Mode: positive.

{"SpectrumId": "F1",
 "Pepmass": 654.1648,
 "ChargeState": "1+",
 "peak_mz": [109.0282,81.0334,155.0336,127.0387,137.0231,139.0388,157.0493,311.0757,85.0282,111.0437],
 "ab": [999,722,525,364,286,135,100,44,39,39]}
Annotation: Best ion formula, uncertain: C28H32NO17+. Elutes at 4.3 min.
Peaks: 81.0334: C5H5O+; 109.0282: C6H5O2+; 127.0387: C6H7O3+; 137.0231: C7H5O3+; 139.0388: C7H7O3+; 155.0336: C7H7O4+; 157.0493: C7H9O4+; 311.0757: C14H15O8+

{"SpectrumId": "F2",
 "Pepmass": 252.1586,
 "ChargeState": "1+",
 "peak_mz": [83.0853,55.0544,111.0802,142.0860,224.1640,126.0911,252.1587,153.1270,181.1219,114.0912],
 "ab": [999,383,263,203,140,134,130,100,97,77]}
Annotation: Composition C14H22NO3+; not identified further. Elutes at 4.3 min.
Peaks: 55.0544: C4H7+; 83.0853: C6H11+; 111.0802: C7H11O+; 114.0912: C6H12NO+; 126.0911: C7H12NO+; 142.0860: C7H12NO2+; 153.1270: C10H17O+ loss of C4H5NO2; 181.1219: C11H17O2+ loss of C3H5NO; 224.1640: C13H22NO2+ loss of CO; 252.1587: C14H22NO3+ (precursor)

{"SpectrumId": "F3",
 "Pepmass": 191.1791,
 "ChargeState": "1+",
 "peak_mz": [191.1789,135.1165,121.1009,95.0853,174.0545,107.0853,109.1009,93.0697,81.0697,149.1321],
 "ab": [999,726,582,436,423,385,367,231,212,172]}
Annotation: Composition C14H23+; not identified further. Elutes at 4.0 min.
Peaks: 81.0697: C6H9+; 93.0697: C7H9+ loss of C7H14; 95.0853: C7H11+ loss of C7H12; 107.0853: C8H11+ loss of C6H12; 109.1009: C8H13+ loss of C6H10; 135.1165: C10H15+ loss of C4H8; 149.1321: C11H17+ loss of C3H6; 191.1789: C14H23+ (precursor)

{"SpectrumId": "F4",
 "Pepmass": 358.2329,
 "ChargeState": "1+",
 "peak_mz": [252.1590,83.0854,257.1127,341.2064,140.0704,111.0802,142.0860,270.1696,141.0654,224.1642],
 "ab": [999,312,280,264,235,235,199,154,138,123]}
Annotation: Ion C17H32N3O5+, likely [M+NH4]+ of C17H28N2O5; structure open. Elutes at 4.3 min.
Peaks: 83.0854: C6H11+; 111.0802: C7H11O+; 140.0704: C7H10NO2+; 141.0654: C6H9N2O2+; 142.0860: C7H12NO2+; 224.1642: C13H22NO2+; 252.1590: C14H22NO3+; 257.1127: C11H17N2O5+; 270.1696: C14H24NO4+ loss of C3H8N2O; 341.2064: C17H29N2O5+ loss of NH3

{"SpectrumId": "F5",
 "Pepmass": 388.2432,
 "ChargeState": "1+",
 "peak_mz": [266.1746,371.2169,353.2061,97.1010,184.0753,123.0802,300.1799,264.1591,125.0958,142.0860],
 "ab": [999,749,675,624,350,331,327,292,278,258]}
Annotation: Formula C18H33N3O6 ([M+H]+), rings plus double bonds: 4. No structure assigned. Elutes at 4.1 min.
Peaks: 97.1010: C7H13+; 123.0802: C8H11O+; 125.0958: C8H13O+; 142.0860: C7H12NO2+; 184.0753: C12H10NO+; 264.1591: C15H22NO3+; 266.1746: C15H24NO3+; 300.1799: C15H26NO5+ loss of C3H8N2O; 353.2061: C18H29N2O5+ loss of H2O + NH3; 371.2169: C18H31N2O6+ loss of NH3

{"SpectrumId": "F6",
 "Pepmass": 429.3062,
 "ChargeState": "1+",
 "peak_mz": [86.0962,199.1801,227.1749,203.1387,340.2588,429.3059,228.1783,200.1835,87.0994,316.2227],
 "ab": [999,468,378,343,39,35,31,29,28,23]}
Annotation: Ion C21H41N4O5+, likely [M+H]+ of C21H40N4O5; structure open. Class: Polypeptides. Elutes at 4.2 min.
Peaks: 86.0962: C5H12N+; 199.1801: C11H23N2O+; 203.1387: C9H19N2O3+; 227.1749: C12H23N2O2+; 429.3059: C21H41N4O5+ (precursor)

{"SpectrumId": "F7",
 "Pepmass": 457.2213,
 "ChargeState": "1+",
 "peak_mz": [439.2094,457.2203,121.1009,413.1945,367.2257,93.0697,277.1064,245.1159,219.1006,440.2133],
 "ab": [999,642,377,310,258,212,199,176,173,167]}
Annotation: Best ion formula, uncertain: C26H33O7+. Elutes at 4.8 min.
Peaks: 93.0697: C7H9+; 219.1006: C13H15O3+; 245.1159: C15H17O3+; 277.1064: C15H17O5+; 367.2257: C24H31O3+ loss of C2H2O4; 413.1945: C24H29O6+ loss of C2H4O; 439.2094: C26H31O6+ loss of H2O; 457.2203: C26H33O7+ (precursor)

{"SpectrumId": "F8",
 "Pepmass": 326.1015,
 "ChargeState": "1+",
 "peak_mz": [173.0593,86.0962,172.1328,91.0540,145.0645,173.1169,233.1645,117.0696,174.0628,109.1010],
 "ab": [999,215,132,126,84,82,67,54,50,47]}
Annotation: Composition C18H16NO5+; not identified further. Class: Benzene and substituted derivatives. Elutes at 4.3 min.
Peaks: 91.0540: C7H7+; 117.0696: C9H9+; 145.0645: C10H9O+; 173.0593: C11H9O2+

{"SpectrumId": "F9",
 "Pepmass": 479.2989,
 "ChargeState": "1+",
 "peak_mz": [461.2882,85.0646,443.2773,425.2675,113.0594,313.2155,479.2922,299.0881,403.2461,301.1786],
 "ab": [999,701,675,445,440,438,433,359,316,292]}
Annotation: Composition C27H43O7+; not identified further. Class: Steroids and steroid derivatives. Elutes at 4.7 min.
Peaks: 85.0646: C5H9O+; 113.0594: C6H9O2+; 301.1786: C19H25O3+; 313.2155: C21H29O2+; 403.2461: C24H35O5+ loss of C3H8O2; 425.2675: C27H37O4+ loss of 3 H2O; 443.2773: C27H39O5+ loss of 2 H2O; 461.2882: C27H41O6+ loss of H2O

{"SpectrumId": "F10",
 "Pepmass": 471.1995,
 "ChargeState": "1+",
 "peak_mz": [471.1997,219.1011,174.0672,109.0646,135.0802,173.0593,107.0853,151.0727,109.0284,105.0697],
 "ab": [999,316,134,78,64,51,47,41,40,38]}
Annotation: Composition C26H31O8+; not identified further. Elutes at 4.0 min.
Peaks: 105.0697: C8H9+; 107.0853: C8H11+; 109.0284: C6H5O2+; 109.0646: C7H9O+; 135.0802: C9H11O+; 173.0593: C11H9O2+; 174.0672: C11H10O2+•; 219.1011: C13H15O3+; 471.1997: C26H31O8+ (precursor)

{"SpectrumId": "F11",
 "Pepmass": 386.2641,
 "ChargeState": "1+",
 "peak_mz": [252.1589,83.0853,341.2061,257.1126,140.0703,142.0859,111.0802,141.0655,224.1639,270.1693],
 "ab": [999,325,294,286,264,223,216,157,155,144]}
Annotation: Composition C19H36N3O5+; not identified further. Elutes at 4.3 min.
Peaks: 83.0853: C6H11+; 111.0802: C7H11O+; 140.0703: C7H10NO2+; 141.0655: C6H9N2O2+; 142.0859: C7H12NO2+; 224.1639: C13H22NO2+; 252.1589: C14H22NO3+; 257.1126: C11H17N2O5+; 270.1693: C14H24NO4+; 341.2061: C17H29N2O5+ loss of C2H7N

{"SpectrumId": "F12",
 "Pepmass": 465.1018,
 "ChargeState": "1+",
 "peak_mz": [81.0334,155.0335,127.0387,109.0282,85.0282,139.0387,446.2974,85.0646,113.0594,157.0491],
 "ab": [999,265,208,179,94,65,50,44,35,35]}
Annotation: Best ion formula, uncertain: C21H21O12+. Elutes at 4.4 min.
Peaks: 81.0334: C5H5O+; 85.0282: C4H5O2+; 85.0646: C5H9O+; 109.0282: C6H5O2+; 127.0387: C6H7O3+; 139.0387: C7H7O3+; 155.0335: C7H7O4+

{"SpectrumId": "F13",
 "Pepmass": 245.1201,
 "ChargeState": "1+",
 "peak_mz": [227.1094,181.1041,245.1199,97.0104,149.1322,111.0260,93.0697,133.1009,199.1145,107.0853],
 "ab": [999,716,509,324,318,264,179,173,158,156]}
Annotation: Composition C12H21O3S+; not identified further. Elutes at 4.5 min.
Peaks: 93.0697: C7H9+; 97.0104: C5H5S+; 107.0853: C8H11+; 111.0260: C6H7S+; 133.1009: C10H13+; 149.1322: C11H17+ loss of CH4O3S; 181.1041: C11H17S+ loss of CH2O2 + H2O; 199.1145: C11H19OS+ loss of CH2O2; 227.1094: C12H19O2S+ loss of H2O; 245.1199: C12H21O3S+ (precursor)

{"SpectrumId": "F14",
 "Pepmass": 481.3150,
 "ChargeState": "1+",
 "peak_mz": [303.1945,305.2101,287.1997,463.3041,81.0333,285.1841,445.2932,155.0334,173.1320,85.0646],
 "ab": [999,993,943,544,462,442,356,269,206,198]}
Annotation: Composition C27H45O7+; not identified further. Elutes at 4.5 min.
Peaks: 81.0333: C5H5O+; 85.0646: C5H9O+; 155.0334: C7H7O4+; 173.1320: C13H17+; 287.1997: C19H27O2+; 303.1945: C19H27O3+; 305.2101: C19H29O3+; 445.2932: C27H41O5+ loss of 2 H2O; 463.3041: C27H43O6+ loss of H2O

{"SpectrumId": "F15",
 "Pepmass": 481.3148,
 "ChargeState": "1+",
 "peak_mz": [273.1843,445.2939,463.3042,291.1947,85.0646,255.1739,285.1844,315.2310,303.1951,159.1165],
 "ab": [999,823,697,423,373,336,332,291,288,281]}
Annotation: Composition C27H45O7+; not identified further. Elutes at 4.0 min.
Peaks: 85.0646: C5H9O+; 159.1165: C12H15+; 255.1739: C18H23O+; 273.1843: C18H25O2+; 291.1947: C18H27O3+; 303.1951: C19H27O3+; 315.2310: C21H31O2+; 445.2939: C27H41O5+ loss of 2 H2O; 463.3042: C27H43O6+ loss of H2O

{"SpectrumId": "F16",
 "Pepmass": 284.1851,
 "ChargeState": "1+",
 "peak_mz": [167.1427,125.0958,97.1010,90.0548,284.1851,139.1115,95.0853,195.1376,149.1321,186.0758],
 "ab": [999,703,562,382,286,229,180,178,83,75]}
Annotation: Composition C15H26NO4+; not identified further. Class: Carboxylic acids and derivatives. Elutes at 4.2 min.
Peaks: 90.0548: C3H8NO2+; 95.0853: C7H11+; 97.1010: C7H13+; 125.0958: C8H13O+; 139.1115: C9H15O+; 149.1321: C11H17+; 167.1427: C11H19O+; 186.0758: C8H12NO4+ loss of C7H14; 195.1376: C12H19O2+ loss of C3H7NO2; 284.1851: C15H26NO4+ (precursor)

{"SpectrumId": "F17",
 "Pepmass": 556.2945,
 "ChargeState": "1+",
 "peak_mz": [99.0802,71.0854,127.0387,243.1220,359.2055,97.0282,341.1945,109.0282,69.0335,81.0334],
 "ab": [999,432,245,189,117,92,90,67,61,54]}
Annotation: Ion C24H46NO13+, likely [M+NH4]+ of C24H42O13; structure open. Class: Saccharolipids. Elutes at 4.7 min.
Possible structures for C24H42O13 [M+NH4]+ (probability): CCC(C)CC(=O)OC1C(CO)OC(OC2(CO)OC(CO)C(O)C2O)C(OC(=O)CC(C)CC)C1O (8%); CCCCCC(=O)OC1C(O)OC(COC2OC(CO)C(OC(=O)CCCCC)C(O)C2O)C(O)C1O (4%); CCCCCC(=O)OCC1OC(OC2OC(COC(=O)CCCCC)C(O)C(O)C2O)C(O)C(O)C1O (4%); CCCCCC(=O)OC1C(O)C(O)OC(COC2OC(CO)C(O)C(OC(=O)CCCCC)C2O)C1O (3%); something else (81%)
Peaks: 69.0335: C4H5O+; 71.0854: C5H11+; 81.0334: C5H5O+; 97.0282: C5H5O2+; 99.0802: C6H11O+; 109.0282: C6H5O2+; 127.0387: C6H7O3+; 243.1220: C12H19O5+; 359.2055: C18H31O7+

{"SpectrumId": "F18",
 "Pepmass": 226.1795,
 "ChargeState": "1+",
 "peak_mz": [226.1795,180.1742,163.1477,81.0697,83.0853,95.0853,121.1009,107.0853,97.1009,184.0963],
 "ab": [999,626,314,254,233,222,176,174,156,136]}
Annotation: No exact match. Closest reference: FA 13:1;O2 ([M+H-H2O]+ 227.1642), shifted by -0.9840 (+HN -O). 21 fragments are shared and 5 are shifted. Ion formula C13H24NO2+. The link is tentative. Elutes at 4.5 min.
Peaks: 81.0697: C6H9+; 83.0853: C6H11+; 95.0853: C7H11+; 97.1009: C7H13+; 107.0853: C8H11+; 163.1477: C12H19+ loss of CH5NO2; 180.1742: C12H22N+ loss of CH2O2; 226.1795: C13H24NO2+ (precursor)

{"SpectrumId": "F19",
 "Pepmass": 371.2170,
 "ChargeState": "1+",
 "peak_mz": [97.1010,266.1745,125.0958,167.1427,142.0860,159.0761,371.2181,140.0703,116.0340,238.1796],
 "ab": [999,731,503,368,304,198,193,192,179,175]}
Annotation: Best ion formula, uncertain: C18H31N2O6+. This ion alone may not settle the call. Elutes at 4.0 min.
Peaks: 97.1010: C7H13+; 116.0340: C4H6NO3+; 125.0958: C8H13O+; 140.0703: C7H10NO2+; 142.0860: C7H12NO2+; 159.0761: C6H11N2O3+; 167.1427: C11H19O+; 238.1796: C14H24NO2+; 266.1745: C15H24NO3+; 371.2181: C18H31N2O6+ (precursor)

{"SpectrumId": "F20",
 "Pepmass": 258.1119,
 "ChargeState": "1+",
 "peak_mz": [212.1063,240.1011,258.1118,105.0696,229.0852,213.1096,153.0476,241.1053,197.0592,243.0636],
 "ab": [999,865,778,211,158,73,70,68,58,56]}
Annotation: Ion C15H16NO3+, likely [M+H]+ of C15H15NO3; structure open. Elutes at 3.9 min.
Peaks: 105.0696: C8H9+; 197.0592: C13H9O2+ loss of C2H7NO; 212.1063: C14H14NO+ loss of CH2O2; 229.0852: C14H13O3+ loss of CH3N; 240.1011: C15H14NO2+ loss of H2O; 258.1118: C15H16NO3+ (precursor)

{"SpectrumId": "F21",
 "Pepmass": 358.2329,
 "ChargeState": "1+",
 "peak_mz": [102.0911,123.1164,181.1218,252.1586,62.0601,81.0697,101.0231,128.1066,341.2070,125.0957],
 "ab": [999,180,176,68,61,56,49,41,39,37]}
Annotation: Ion C17H32N3O5+, likely [M+NH4]+ of C17H28N2O5; structure open. Elutes at 3.9 min.
Peaks: 62.0601: C2H8NO+; 81.0697: C6H9+; 101.0231: C4H5O3+; 102.0911: C5H12NO+; 123.1164: C9H15+; 128.1066: C7H14NO+; 181.1218: C11H17O2+; 252.1586: C14H22NO3+

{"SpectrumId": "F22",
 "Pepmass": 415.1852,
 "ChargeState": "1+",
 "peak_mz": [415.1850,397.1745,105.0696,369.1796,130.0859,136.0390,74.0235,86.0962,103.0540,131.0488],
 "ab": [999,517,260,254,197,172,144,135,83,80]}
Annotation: Ion C22H27N2O6+, likely [M+H]+ of C22H26N2O6; structure open. Elutes at 3.8 min.
Peaks: 74.0235: C2H4NO2+; 86.0962: C5H12N+; 103.0540: C8H7+; 105.0696: C8H9+; 130.0859: C6H12NO2+; 131.0488: C9H7O+; 136.0390: C7H6NO2+; 369.1796: C21H25N2O4+ loss of CH2O2; 397.1745: C22H25N2O5+ loss of H2O; 415.1850: C22H27N2O6+ (precursor)

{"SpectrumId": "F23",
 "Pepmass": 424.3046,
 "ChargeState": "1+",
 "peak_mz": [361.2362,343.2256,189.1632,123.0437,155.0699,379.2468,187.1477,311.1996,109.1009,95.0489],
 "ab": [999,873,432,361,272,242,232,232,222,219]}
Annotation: Ion C24H42NO5+, likely [M+NH4]+ of C24H38O5; structure open. Class: Prenol lipids. Elutes at 4.8 min.
Peaks: 95.0489: C6H7O+; 109.1009: C8H13+; 123.0437: C7H7O2+; 155.0699: C8H11O3+; 187.1477: C14H19+; 189.1632: C14H21+; 311.1996: C21H27O2+; 343.2256: C22H31O3+ loss of C2H11NO2; 361.2362: C22H33O4+ loss of C2H9NO; 379.2468: C22H35O5+ loss of C2H7N

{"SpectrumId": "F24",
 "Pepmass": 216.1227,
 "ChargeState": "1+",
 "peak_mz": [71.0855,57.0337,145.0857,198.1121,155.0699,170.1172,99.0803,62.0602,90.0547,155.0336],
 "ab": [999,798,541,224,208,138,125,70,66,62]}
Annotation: Composition C10H18NO4+; not identified further. Class: Carboxylic acids and derivatives. Elutes at 4.2 min.
Peaks: 57.0337: C3H5O+; 62.0602: C2H8NO+; 71.0855: C5H11+; 90.0547: C3H8NO2+; 99.0803: C6H11O+; 145.0857: C7H13O3+ loss of C3H5NO; 155.0699: C8H11O3+ loss of C2H7NO; 170.1172: C9H16NO2+ loss of CH2O2; 198.1121: C10H16NO3+ loss of H2O

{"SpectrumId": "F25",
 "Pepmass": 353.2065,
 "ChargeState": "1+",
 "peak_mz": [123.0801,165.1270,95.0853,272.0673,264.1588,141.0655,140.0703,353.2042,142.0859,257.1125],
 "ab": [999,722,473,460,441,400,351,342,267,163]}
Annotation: Composition C18H29N2O5+; not identified further. Elutes at 4.0 min.
Peaks: 95.0853: C7H11+; 123.0801: C8H11O+; 140.0703: C7H10NO2+; 141.0655: C6H9N2O2+; 142.0859: C7H12NO2+; 165.1270: C11H17O+; 257.1125: C11H17N2O5+ loss of C7H12; 264.1588: C15H22NO3+ loss of C3H7NO2; 353.2042: C18H29N2O5+ (precursor)

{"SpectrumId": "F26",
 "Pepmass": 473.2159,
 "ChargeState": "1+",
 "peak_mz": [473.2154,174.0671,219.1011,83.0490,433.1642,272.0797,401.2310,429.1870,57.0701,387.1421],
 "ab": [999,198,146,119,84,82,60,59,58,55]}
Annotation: Composition C26H33O8+; not identified further. Elutes at 4.3 min.
Peaks: 57.0701: C4H9+; 83.0490: C5H7O+; 174.0671: C11H10O2+•; 219.1011: C13H15O3+; 387.1421: C21H23O7+ loss of C5H10O; 401.2310: C24H33O5+ loss of C2O3; 473.2154: C26H33O8+ (precursor)

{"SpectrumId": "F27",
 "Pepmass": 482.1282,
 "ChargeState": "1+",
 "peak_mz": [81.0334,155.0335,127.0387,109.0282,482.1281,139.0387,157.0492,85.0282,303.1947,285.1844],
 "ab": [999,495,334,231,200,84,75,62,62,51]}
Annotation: Best ion formula, uncertain: C21H24NO12+. Elutes at 4.4 min.
Possible structures for C21H20O12 [M+NH4]+ (probability): O=C(OC1CC(O)(C(=O)O)CC(OC(=O)c2ccc(O)c(O)c2)C1O)c1ccc(O)c(O)c1 (10%); O=C(OC1CC(O)(C(=O)O)CC(O)C1OC(=O)c1ccc(O)c(O)c1)c1ccc(O)c(O)c1 (6%); something else (84%)
Peaks: 81.0334: C5H5O+; 85.0282: C4H5O2+; 109.0282: C6H5O2+; 127.0387: C6H7O3+; 139.0387: C7H7O3+; 155.0335: C7H7O4+; 157.0492: C7H9O4+; 482.1281: C21H24NO12+ (precursor)

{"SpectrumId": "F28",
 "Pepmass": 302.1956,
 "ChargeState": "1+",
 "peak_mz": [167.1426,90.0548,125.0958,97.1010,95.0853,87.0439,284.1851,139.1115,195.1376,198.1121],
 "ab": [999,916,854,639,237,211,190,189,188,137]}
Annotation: Ion C15H28NO5+, likely [M+H]+ of C15H27NO5; structure open. Class: Carboxylic acids and derivatives. Elutes at 4.2 min.
Peaks: 87.0439: C4H7O2+; 90.0548: C3H8NO2+; 95.0853: C7H11+; 97.1010: C7H13+; 125.0958: C8H13O+; 139.1115: C9H15O+; 167.1426: C11H19O+; 195.1376: C12H19O2+; 198.1121: C10H16NO3+; 284.1851: C15H26NO4+ loss of H2O

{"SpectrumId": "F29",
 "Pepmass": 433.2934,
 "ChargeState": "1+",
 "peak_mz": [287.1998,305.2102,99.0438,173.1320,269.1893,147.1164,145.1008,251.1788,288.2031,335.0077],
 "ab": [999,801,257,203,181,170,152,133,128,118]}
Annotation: Composition C26H41O5+; not identified further. Elutes at 4.8 min.
Peaks: 99.0438: C5H7O2+; 145.1008: C11H13+; 147.1164: C11H15+; 173.1320: C13H17+; 269.1893: C19H25O+; 287.1998: C19H27O2+; 305.2102: C19H29O3+

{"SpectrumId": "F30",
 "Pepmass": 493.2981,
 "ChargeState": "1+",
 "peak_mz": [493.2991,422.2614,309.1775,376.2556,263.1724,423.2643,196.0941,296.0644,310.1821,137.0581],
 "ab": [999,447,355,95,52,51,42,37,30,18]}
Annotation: Ion C23H42N4NaO6+, likely [M+Na]+ of C23H42N4O6; structure open. Elutes at 4.7 min.
Peaks: 196.0941: C8H15NNaO3+; 263.1724: C13H24N2NaO2+; 309.1775: C14H26N2NaO4+; 376.2556: C19H35N3NaO3+; 422.2614: C20H37N3NaO5+ loss of C3H5NO; 493.2991: C23H42N4NaO6+ (precursor)

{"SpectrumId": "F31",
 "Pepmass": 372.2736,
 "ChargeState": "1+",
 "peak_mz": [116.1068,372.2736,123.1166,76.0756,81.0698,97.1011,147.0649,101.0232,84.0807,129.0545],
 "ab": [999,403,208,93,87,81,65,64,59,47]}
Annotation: Ion C20H38NO5+, likely [M+H]+ of C20H37NO5; structure open. Elutes at 4.2 min.
Possible structures for C20H37NO5 [M+H]+ (probability): CCOC(=O)CCCCC(=O)OC1CC(C)(C)N(CCOC)C(C)(C)C1 (in silico) (13%); something else (87%)
Peaks: 76.0756: C3H10NO+; 81.0698: C6H9+; 84.0807: C5H10N+; 97.1011: C7H13+; 101.0232: C4H5O3+; 116.1068: C6H14NO+; 123.1166: C9H15+; 129.0545: C6H9O3+; 147.0649: C6H11O4+; 372.2736: C20H38NO5+ (precursor)

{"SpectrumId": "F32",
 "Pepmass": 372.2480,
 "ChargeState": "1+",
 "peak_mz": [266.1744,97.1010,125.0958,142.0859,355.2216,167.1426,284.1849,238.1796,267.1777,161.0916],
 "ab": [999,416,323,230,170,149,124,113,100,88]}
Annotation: Ion C18H34N3O5+, likely [M+NH4]+ of C18H30N2O5; structure open. Elutes at 4.5 min.
Peaks: 97.1010: C7H13+; 125.0958: C8H13O+; 142.0859: C7H12NO2+; 161.0916: C6H13N2O3+; 167.1426: C11H19O+; 238.1796: C14H24NO2+; 266.1744: C15H24NO3+; 284.1849: C15H26NO4+ loss of C3H8N2O; 355.2216: C18H31N2O5+ loss of NH3

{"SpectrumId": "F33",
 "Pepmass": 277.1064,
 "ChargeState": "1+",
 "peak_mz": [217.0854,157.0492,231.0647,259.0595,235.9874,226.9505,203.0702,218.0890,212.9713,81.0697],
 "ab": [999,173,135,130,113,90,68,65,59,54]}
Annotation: Ion C15H17O5+, likely [M+H]+ of C15H16O5; structure open. Elutes at 4.3 min.
Peaks: 81.0697: C6H9+; 157.0492: C7H9O4+; 203.0702: C12H11O3+ loss of C3H6O2; 217.0854: C13H13O3+ loss of C2H4O2; 231.0647: C13H11O4+ loss of C2H6O

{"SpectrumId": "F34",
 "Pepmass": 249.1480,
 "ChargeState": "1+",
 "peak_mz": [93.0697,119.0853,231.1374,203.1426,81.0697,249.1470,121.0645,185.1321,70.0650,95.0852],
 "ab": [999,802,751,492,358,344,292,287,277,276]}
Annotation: Level 4: C15H21O3+. Elutes at 3.8 min.
Peaks: 81.0697: C6H9+; 93.0697: C7H9+; 95.0852: C7H11+; 119.0853: C9H11+; 121.0645: C8H9O+; 185.1321: C14H17+ loss of CH2O2 + H2O; 203.1426: C14H19O+ loss of CH2O2; 231.1374: C15H19O2+ loss of H2O; 249.1470: C15H21O3+ (precursor)

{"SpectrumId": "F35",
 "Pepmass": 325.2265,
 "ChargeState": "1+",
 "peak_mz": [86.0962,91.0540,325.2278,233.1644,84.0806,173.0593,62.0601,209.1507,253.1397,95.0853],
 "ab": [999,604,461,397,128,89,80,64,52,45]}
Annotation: C21H29N2O, [M]+: Denatonium or an isomer (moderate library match). c1ccc(C[N+](CC)(CC)CC(=O)Nc2c(C)cccc2C)cc1. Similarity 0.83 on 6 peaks. Elutes at 4.3 min.
Peaks: 84.0806: C5H10N+; 86.0962: C5H12N+; 91.0540: C7H7+; 233.1644: C14H21N2O+ loss of C7H8; 325.2278: C21H29N2O+ (precursor)

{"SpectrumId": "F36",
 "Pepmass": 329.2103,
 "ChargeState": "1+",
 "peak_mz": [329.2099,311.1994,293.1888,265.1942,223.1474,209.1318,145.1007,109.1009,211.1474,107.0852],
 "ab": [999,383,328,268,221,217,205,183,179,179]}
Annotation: Composition C21H29O3+; not identified further. Elutes at 4.8 min.
Peaks: 107.0852: C8H11+; 109.1009: C8H13+; 145.1007: C11H13+; 209.1318: C16H17+; 211.1474: C16H19+; 223.1474: C17H19+; 265.1942: C20H25+ loss of CH2O2 + H2O; 293.1888: C21H25O+ loss of 2 H2O; 311.1994: C21H27O2+ loss of H2O; 329.2099: C21H29O3+ (precursor)

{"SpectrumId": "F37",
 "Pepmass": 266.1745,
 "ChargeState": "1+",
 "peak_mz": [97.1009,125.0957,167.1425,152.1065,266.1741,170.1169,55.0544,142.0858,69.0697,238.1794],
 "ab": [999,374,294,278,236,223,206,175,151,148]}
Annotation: Composition C15H24NO3+; not identified further. Elutes at 4.5 min.
Peaks: 55.0544: C4H7+; 69.0697: C5H9+; 97.1009: C7H13+; 125.0957: C8H13O+; 142.0858: C7H12NO2+; 152.1065: C9H14NO+; 167.1425: C11H19O+ loss of C4H5NO2; 170.1169: C9H16NO2+ loss of C6H8O; 238.1794: C14H24NO2+ loss of CO; 266.1741: C15H24NO3+ (precursor)

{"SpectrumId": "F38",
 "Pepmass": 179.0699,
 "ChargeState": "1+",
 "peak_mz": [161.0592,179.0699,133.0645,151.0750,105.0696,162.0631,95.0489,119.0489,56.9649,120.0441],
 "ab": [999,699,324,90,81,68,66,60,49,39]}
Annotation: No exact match. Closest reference: 5-Methylmellein, Cc1ccc(O)c2c1CC(C)OC2=O ([M+H]+ 193.0859), shifted by -14.0157 (-CH2). 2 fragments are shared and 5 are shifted. Formula C10H10O3, [M+H]+. Probably one CH2 fewer (demethylated form or lower homolog); the site is not known. The scaffold is a hypothesis. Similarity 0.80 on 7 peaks. Elutes at 4.5 min.
Peaks: 105.0696: C8H9+ loss of C2H2O3; 133.0645: C9H9O+ loss of CH2O2; 151.0750: C9H11O2+ loss of CO; 161.0592: C10H9O2+ loss of H2O; 179.0699: C10H11O3+ (precursor)

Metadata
Organism or sample type: Alternaria
Acquired on: Q Exactive
Study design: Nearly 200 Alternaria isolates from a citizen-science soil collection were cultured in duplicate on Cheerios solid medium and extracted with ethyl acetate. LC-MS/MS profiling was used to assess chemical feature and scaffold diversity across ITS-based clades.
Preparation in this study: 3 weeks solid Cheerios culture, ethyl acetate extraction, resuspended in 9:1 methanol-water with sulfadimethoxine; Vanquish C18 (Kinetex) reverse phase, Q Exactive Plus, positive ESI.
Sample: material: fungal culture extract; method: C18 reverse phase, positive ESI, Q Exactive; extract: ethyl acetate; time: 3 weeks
Study: Chemical and Genetic Fungal Diversity
Repository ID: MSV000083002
